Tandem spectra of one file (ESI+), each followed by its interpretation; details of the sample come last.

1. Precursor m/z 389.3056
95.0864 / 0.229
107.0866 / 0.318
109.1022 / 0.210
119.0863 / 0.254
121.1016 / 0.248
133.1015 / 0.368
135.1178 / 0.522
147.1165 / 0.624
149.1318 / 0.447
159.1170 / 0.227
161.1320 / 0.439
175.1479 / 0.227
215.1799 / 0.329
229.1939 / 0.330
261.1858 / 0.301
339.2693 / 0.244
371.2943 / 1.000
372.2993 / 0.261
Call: Ion formula C25H41O3+; adduct and structure open. (p = 1.00). It comes off at 7.4 min.
Structure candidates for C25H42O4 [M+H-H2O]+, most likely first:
  Methyl Deoxycholate, COC(=O)CCC(C)C1CCC2C3CCC4CC(O)CCC4(C)C3CC(O)C12C (0.23)
  COC1CCC2(C)C(CCC3C2CC(O)C2(C)C(C(C)CCC(=O)O)CCC32)C1 (0.03)
  none of these (0.74)
Peak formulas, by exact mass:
  m/z 95.0864 C7H11+
  m/z 107.0866 C8H11+
  m/z 109.1022 C8H13+
  m/z 119.0863 C9H11+
  m/z 121.1016 C9H13+
  m/z 133.1015 C10H13+
  m/z 135.1178 C10H15+
  m/z 147.1165 C11H15+
  m/z 149.1318 C11H17+
  m/z 159.1170 C12H15+
  m/z 161.1320 C12H17+
  m/z 175.1479 C13H19+
  m/z 215.1799 C16H23+ (C9H18O3 lost)
  m/z 261.1858 C17H25O2+ (C8H16O lost)
  m/z 339.2693 C24H35O+ (CH6O2 lost)
  m/z 371.2943 C25H39O2+ (H2O lost)

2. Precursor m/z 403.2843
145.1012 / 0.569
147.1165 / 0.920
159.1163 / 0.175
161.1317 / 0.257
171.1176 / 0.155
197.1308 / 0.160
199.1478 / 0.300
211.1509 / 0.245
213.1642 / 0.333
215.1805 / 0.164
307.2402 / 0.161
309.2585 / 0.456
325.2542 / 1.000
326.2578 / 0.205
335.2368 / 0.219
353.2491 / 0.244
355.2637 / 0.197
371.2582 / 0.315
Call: Ion formula C25H39O4+; adduct and structure open. Likely class: Steroids and steroid derivatives. (p = 0.97). It comes off at 7.2 min.
Peak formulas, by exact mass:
  m/z 145.1012 C11H13+
  m/z 147.1165 C11H15+
  m/z 159.1163 C12H15+
  m/z 161.1317 C12H17+
  m/z 171.1176 C13H15+
  m/z 199.1478 C15H19+
  m/z 213.1642 C16H21+ (C9H18O4 lost)
  m/z 215.1805 C16H23+ (C9H16O4 lost)
  m/z 309.2585 C23H33+ (C2H6O4 lost)
  m/z 325.2542 C23H33O+ (C2H6O3 lost)
  m/z 335.2368 C24H31O+ (CH8O3 lost)
  m/z 353.2491 C24H33O2+ (CH6O2 lost)
  m/z 355.2637 C24H35O2+ (CH4O2 lost)
  m/z 371.2582 C24H35O3+ (CH4O lost)

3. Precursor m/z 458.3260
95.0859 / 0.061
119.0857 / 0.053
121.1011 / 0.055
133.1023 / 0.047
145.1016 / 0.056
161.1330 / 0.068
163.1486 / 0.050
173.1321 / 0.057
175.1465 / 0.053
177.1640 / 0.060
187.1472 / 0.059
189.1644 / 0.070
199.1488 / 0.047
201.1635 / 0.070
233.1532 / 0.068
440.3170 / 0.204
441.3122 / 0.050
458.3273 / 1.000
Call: Best ion formula, uncertain: C28H44NO4+. (p = 0.79). It comes off at 6.6 min.
Peak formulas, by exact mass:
  m/z 95.0859 C7H11+
  m/z 119.0857 C9H11+
  m/z 121.1011 C9H13+
  m/z 133.1023 C10H13+
  m/z 145.1016 C11H13+
  m/z 161.1330 C12H17+
  m/z 163.1486 C12H19+
  m/z 173.1321 C13H17+
  m/z 177.1640 C13H21+
  m/z 189.1644 C14H21+
  m/z 199.1488 C15H19+
  m/z 201.1635 C15H21+
  m/z 233.1532 C15H21O2+
  m/z 440.3170 C28H42NO3+ (H2O lost)
  m/z 458.3273 precursor

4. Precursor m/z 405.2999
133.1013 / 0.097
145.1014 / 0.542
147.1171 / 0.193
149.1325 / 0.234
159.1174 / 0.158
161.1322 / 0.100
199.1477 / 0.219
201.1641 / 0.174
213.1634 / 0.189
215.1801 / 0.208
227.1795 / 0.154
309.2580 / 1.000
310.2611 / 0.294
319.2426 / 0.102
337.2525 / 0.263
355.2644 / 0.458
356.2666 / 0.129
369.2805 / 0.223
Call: Level 2: methyl (3alpha)-3-hydroxy-12-oxocholan-24-oate | C25H40O4 | [M+H]+ | COC(=O)CCC(C)C1CCC2C3CCC4CC(O)CCC4(C)C3CC(=O)C12C. It comes off at 7.1 min.
Peak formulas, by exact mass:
  m/z 133.1013 C10H13+
  m/z 145.1014 C11H13+
  m/z 147.1171 C11H15+
  m/z 149.1325 C11H17+
  m/z 159.1174 C12H15+
  m/z 161.1322 C12H17+
  m/z 199.1477 C15H19+
  m/z 201.1641 C15H21+
  m/z 213.1634 C16H21+ (C9H20O4 lost)
  m/z 215.1801 C16H23+ (C9H18O4 lost)
  m/z 227.1795 C17H23+ (C8H18O4 lost)
  m/z 309.2580 C23H33+ (C2H8O4 lost)
  m/z 319.2426 C24H31+ (CH10O4 lost)
  m/z 337.2525 C24H33O+ (CH8O3 lost)
  m/z 355.2644 C24H35O2+ (CH6O2 lost)
  m/z 369.2805 C25H37O2+ (2 H2O lost)

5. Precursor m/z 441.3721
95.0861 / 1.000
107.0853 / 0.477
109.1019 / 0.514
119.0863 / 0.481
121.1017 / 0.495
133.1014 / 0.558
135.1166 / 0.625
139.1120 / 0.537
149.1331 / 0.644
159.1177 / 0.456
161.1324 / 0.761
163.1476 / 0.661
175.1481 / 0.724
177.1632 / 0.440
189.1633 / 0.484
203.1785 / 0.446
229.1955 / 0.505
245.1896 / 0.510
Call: Ion formula C30H49O2+; adduct and structure open. Likely class: Prenol lipids. (p = 1.00). It comes off at 8.0 min.
Peak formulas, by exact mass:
  m/z 95.0861 C7H11+
  m/z 107.0853 C8H11+
  m/z 109.1019 C8H13+
  m/z 119.0863 C9H11+
  m/z 121.1017 C9H13+
  m/z 133.1014 C10H13+
  m/z 135.1166 C10H15+
  m/z 139.1120 C9H15O+
  m/z 149.1331 C11H17+
  m/z 159.1177 C12H15+
  m/z 161.1324 C12H17+
  m/z 163.1476 C12H19+
  m/z 175.1481 C13H19+
  m/z 177.1632 C13H21+
  m/z 189.1633 C14H21+
  m/z 229.1955 C17H25+
  m/z 245.1896 C17H25O+ (C13H24O lost)

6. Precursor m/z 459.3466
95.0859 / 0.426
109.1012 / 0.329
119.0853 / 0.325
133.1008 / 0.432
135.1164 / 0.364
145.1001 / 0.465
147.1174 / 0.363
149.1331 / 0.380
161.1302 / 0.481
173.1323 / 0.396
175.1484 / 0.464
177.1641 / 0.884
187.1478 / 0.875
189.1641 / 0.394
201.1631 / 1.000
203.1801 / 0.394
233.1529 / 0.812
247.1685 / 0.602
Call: Ion C29H47O4+, likely [M+H]+ of C29H46O4; structure open. Likely class: Prenol lipids. (p = 0.98). It comes off at 7.1 min.
Peak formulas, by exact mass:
  m/z 95.0859 C7H11+
  m/z 109.1012 C8H13+
  m/z 119.0853 C9H11+
  m/z 133.1008 C10H13+
  m/z 135.1164 C10H15+
  m/z 147.1174 C11H15+
  m/z 149.1331 C11H17+
  m/z 173.1323 C13H17+
  m/z 175.1484 C13H19+
  m/z 177.1641 C13H21+
  m/z 187.1478 C14H19+
  m/z 189.1641 C14H21+
  m/z 201.1631 C15H21+
  m/z 203.1801 C15H23+
  m/z 233.1529 C15H21O2+

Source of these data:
Organism or sample type: Mus musculus
Mass spectrometer: maXis
Preparation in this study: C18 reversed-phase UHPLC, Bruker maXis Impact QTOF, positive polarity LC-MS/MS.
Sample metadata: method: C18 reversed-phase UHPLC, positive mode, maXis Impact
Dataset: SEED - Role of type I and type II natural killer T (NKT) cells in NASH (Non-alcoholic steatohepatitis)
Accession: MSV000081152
